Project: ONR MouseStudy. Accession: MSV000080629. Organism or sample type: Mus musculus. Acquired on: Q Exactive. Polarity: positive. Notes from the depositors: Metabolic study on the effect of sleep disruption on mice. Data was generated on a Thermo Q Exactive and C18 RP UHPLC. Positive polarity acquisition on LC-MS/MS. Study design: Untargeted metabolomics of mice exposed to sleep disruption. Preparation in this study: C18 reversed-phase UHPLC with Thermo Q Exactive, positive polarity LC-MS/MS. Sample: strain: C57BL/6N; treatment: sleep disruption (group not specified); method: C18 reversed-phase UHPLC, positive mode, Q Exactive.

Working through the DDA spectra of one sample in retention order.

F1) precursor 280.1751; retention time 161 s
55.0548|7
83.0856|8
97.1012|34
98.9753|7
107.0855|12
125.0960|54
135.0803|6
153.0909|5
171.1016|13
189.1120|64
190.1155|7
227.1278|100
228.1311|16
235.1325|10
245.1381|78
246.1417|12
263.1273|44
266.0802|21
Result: C12H26NO6+; most likely C12H22O6 as [M+NH4]+. No structure assigned. (p = 0.97)

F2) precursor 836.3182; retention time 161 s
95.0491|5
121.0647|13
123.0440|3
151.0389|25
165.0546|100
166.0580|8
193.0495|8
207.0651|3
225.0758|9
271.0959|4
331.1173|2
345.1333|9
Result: Assigned ions: 345.1333 C19H21O6+, 225.0758 C11H13O5+, 193.0495 C10H9O4+, 165.0546 C9H9O3+, 151.0389 C8H7O3+, 95.0491 C6H7O+. C36H54NO21+; most likely C36H50O21 as [M+NH4]+. No structure assigned. Likely class: Prenol lipids. (p = 0.97)

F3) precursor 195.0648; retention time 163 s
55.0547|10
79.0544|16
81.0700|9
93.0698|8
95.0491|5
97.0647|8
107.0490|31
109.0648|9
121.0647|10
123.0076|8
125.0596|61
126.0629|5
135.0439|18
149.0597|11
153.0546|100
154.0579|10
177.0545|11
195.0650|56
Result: Fragment formulas: 153.0546 C8H9O3+, 135.0439 C8H7O2+, 125.0596 C7H9O2+, 107.0490 C7H7O+. C10H11O4+; most likely C10H10O4 as [M+H]+. No structure assigned. (p = 0.81)

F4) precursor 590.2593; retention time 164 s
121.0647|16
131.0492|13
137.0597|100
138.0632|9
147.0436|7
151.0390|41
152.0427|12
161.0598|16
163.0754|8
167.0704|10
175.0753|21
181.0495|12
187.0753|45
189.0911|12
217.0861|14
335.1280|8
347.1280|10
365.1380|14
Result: Fragment formulas: 187.0753 C12H11O2+, 151.0390 C8H7O3+. C30H40NO11+; most likely C30H36O11 as [M+NH4]+. No structure assigned. (p = 0.96)

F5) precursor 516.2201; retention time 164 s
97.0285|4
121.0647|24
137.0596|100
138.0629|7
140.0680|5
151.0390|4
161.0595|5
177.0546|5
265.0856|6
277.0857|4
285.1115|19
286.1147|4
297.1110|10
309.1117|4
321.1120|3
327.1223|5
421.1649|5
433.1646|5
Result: Main product ions: 297.1110 C18H17O4+, 285.1115 C17H17O4+, 265.0856 C17H13O3+. C27H34NO9+; most likely C27H30O9 as [M+NH4]+. No structure assigned. (p = 0.90).
Candidates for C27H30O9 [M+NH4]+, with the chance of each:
COc1cc(C(CO)C(O)c2cc(OC)c3c(c2)C(CO)C(c2ccc(O)c(OC)c2)O3)ccc1O: 45%
something else: 55%

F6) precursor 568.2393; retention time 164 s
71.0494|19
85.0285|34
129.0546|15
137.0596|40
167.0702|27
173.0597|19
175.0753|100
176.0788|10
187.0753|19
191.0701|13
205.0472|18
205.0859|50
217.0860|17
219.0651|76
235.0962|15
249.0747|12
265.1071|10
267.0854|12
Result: Main product ions: 219.0651 C12H11O4+, 205.0859 C12H13O3+, 175.0753 C11H11O2+. C27H38NO12+; most likely C27H34O12 as [M+NH4]+. No structure assigned. (p = 0.94)

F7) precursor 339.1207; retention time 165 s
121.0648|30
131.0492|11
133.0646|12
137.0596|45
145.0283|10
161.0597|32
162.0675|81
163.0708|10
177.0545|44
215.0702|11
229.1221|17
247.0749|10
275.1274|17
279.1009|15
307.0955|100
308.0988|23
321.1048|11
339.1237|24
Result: Fragment formulas: 307.0955 C19H15O4+, 279.1009 C18H15O3+, 177.0545 C10H9O3+, 161.0597 C10H9O2+, 133.0646 C9H9O+, 131.0492 C9H7O+. Composition C20H19O5+; not identified further. May be an in-source fragment. (p = 1.00)

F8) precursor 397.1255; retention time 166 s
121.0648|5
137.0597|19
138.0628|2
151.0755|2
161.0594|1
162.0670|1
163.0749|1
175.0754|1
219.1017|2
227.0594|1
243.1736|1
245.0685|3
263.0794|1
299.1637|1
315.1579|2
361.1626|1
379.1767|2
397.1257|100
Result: Assigned ions: 219.1017 C13H15O3+, 151.0755 C9H11O2+. C20H22NaO7+; most likely C20H22O7 as [M+Na]+. No structure assigned. (p = 0.90)

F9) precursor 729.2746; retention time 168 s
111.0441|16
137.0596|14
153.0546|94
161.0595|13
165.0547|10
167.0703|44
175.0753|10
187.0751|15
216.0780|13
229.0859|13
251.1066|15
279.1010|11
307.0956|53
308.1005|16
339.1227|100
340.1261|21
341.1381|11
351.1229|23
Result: Peaks explained: 339.1227 C20H19O5+, 307.0956 C19H15O4+, 153.0546 C8H9O3+. Composition C37H45O15+; not identified further. (p = 0.92)

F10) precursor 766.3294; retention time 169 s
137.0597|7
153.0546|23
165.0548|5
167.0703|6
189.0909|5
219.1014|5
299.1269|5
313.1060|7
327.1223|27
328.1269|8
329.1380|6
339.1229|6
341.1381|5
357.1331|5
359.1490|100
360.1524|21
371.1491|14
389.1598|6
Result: Peaks explained: 389.1598 C21H25O7+, 371.1491 C21H23O6+, 359.1490 C20H23O6+, 327.1223 C19H19O5+, 313.1060 C18H17O5+, 153.0546 C8H9O3+. C37H52NO16+; most likely C37H48O16 as [M+NH4]+. No structure assigned. (p = 0.98)

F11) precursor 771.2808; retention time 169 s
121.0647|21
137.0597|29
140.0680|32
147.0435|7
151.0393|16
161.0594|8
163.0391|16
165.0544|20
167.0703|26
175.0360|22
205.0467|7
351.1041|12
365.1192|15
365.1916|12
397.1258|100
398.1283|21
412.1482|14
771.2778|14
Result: C37H48NaO16+; most likely C37H48O16 as [M+Na]+. No structure assigned. This ion alone may not settle the call. (p = 0.91)

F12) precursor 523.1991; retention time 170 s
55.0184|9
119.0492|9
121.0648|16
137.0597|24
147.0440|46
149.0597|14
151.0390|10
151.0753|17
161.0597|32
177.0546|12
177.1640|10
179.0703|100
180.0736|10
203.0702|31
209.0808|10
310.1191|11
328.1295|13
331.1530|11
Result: Fragments: 179.0703 C10H11O3+, 161.0597 C10H9O2+, 147.0440 C9H7O2+. Composition C29H31O9+; not identified further. (p = 0.95)
